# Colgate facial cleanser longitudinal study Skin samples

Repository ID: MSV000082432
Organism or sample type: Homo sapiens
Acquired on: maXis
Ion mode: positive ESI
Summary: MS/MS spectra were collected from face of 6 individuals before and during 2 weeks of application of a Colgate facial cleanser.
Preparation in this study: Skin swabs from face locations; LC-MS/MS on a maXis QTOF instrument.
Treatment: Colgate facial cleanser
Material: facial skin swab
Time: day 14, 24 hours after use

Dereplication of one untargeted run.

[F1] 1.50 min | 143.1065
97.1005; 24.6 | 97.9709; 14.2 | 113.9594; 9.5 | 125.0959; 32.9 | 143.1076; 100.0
Likely formula C8H14O2 ([M+H]+, ion C8H15O2+).
Structure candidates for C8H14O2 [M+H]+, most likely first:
- 6,7-dimethyloxepan-2-one, CC1CCCC(=O)OC1C 0.10
- CCCC1CCCC(=O)O1 0.05
- gamma-Octanolactone, CCCCC1CCC(=O)O1 0.05
- something else 0.80
Fragment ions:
- 97.1005 = C7H13+ loss of CH2O2
- 125.0959 = C8H13O+ loss of H2O
- 143.1076 = C8H15O2+ (precursor)

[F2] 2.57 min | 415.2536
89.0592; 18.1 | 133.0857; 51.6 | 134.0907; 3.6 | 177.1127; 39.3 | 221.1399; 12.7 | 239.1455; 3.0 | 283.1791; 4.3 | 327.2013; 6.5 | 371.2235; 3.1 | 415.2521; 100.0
C18H38O10, seen as [M+H]+. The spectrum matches Nonaethylene glycol, OCCOCCOCCOCCOCCOCCOCCOCCOCCO (MSI level 2).
Fragment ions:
- 89.0592 = C4H9O2+ (*CCOCCO)
- 133.0857 = C6H13O3+ (*CCOCCOCCO)
- 177.1127 = C8H17O4+ (*CCOCCOCCOCCO)
- 327.2013 = C14H31O8+ (*OCCOCCOCCOCCOCCOCCOCCO)
- 415.2521 = C18H39O10+ (precursor)

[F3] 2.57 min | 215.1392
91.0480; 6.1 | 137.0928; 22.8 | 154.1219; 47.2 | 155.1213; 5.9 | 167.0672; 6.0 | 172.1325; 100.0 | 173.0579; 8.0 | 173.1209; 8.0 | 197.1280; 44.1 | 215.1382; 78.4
Likely formula C10H18N2O3 ([M+H]+, ion C10H19N2O3+).
Structure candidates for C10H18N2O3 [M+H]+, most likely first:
- Dethiobiotin, CC1NC(=O)NC1CCCCCC(=O)O 0.38
- 2-[1-[(carbamoylamino)methyl]cyclohexyl]acetic acid, NC(=O)NCC1(CC(=O)O)CCCCC1 0.16
- something else 0.46
Fragment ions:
- 137.0928 = C4H13N2O3+ loss of C6H6
- 154.1219 = C9H16NO+ loss of CH3NO2
- 172.1325 = C9H18NO2+ loss of HNCO
- 197.1280 = C10H17N2O2+ loss of H2O
- 215.1382 = C10H19N2O3+ (precursor)

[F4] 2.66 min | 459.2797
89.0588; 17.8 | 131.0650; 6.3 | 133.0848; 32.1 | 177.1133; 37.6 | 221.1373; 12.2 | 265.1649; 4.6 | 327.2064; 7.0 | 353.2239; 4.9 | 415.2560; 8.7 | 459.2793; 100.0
[M+H]+ of C20H42O11. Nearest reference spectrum decaethylene glycol, OCCOCCOCCOCCOCCOCCOCCOCCOCCOCCO; the fit is partial, so an isomer is as likely.
Fragment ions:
- 89.0588 = C4H9O2+
- 133.0848 = C6H13O3+
- 177.1133 = C8H17O4+
- 221.1373 = C10H21O5+
- 265.1649 = C12H25O6+
- 415.2560 = C18H39O10+ loss of C2H4O
- 459.2793 = C20H43O11+ (precursor)

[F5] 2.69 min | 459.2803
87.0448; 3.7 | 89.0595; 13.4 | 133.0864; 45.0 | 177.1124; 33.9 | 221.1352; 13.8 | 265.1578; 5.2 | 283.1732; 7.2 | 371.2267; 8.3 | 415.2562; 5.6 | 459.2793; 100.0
decaethylene glycol, OCCOCCOCCOCCOCCOCCOCCOCCOCCOCCO; C20H42O11, [M+H]+. No standard was run.
Structure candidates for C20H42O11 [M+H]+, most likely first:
- decaethylene glycol, OCCOCCOCCOCCOCCOCCOCCOCCOCCOCCO 0.95
- something else 0.05
Fragment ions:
- 87.0448 = C4H7O2+
- 89.0595 = C4H9O2+ (*CCOCCO)
- 133.0864 = C6H13O3+ (*CCOCCOCCO)
- 177.1124 = C8H17O4+ (*CCOCCOCCOCCO)
- 283.1732 = C12H27O7+ (*OCCOCCOCCOCCOCCOCCO)
- 371.2267 = C16H35O9+ (*OCCOCCOCCOCCOCCOCCOCCOCCO)
- 415.2562 = C18H39O10+ loss of C2H4O
- 459.2793 = C20H43O11+ (precursor)

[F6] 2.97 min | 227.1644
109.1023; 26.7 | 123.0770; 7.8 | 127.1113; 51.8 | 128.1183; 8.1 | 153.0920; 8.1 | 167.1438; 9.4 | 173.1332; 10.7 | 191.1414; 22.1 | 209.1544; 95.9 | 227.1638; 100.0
The ion is C13H23O3+.
Fragment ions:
- 109.1023 = C8H13+
- 127.1113 = C8H15O+
- 153.0920 = C9H13O2+ loss of C4H10O
- 167.1438 = C11H19O+ loss of C2H4O2
- 173.1332 = C13H17+ loss of 3 H2O
- 191.1414 = C13H19O+ loss of 2 H2O
- 209.1544 = C13H21O2+ loss of H2O
- 227.1638 = C13H23O3+ (precursor)

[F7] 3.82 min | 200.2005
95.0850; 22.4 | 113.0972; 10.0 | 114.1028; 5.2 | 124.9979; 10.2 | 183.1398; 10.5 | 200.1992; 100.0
The ion is C12H26NO+.
Fragment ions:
- 95.0850 = C7H11+
- 113.0972 = C7H13O+ loss of C5H13N
- 200.1992 = C12H26NO+ (precursor)

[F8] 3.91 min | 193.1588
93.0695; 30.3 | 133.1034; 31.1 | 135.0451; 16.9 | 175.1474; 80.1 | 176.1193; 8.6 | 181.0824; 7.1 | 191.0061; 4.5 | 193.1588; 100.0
The ion is C13H21O+.
Fragment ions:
- 93.0695 = C7H9+
- 175.1474 = C13H19+ loss of H2O
- 193.1588 = C13H21O+ (precursor)
